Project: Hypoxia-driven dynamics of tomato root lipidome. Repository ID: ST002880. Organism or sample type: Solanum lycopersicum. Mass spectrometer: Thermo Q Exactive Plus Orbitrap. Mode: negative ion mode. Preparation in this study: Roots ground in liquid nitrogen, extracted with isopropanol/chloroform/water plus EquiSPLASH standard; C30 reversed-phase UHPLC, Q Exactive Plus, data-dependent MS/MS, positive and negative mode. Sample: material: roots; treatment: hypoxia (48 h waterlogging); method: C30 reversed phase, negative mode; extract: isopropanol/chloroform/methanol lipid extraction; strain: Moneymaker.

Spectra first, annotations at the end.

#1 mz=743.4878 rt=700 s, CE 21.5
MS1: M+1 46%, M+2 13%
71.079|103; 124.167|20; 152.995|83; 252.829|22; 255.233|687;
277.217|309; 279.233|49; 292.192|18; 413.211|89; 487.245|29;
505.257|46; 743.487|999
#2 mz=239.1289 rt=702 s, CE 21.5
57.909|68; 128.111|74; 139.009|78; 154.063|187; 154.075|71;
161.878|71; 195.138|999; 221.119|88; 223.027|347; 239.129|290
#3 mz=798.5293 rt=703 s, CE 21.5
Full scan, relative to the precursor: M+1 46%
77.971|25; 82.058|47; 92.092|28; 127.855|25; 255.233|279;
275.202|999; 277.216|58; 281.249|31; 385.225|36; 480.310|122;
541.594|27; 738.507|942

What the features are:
1 (743.4878): phosphatidylglycerol (or its isomer BMP); PG 16:0_18:3; C40H73O10P; [M-H]-. Double-bond positions are not determined.
Fragment ions: 255.233 C16H31O2-; 277.217 C18H29O2-; 279.233 C18H31O2-; 413.211 C21H34O6P-; 505.257 C24H42O9P-; 743.487 C40H72O10P- (precursor)
2 (239.1289): Unknown.
3 (798.5293): Level 3: PC 16:0_18:4 | C42H76NO8P | [M+HCOO]-.
Fragment ions: 255.233 C16H31O2-; 275.202 C18H27O2-; 277.216 C18H29O2-; 480.310 C23H47NO7P-; 738.507 C41H73NO8P- (C2H4O2 lost)
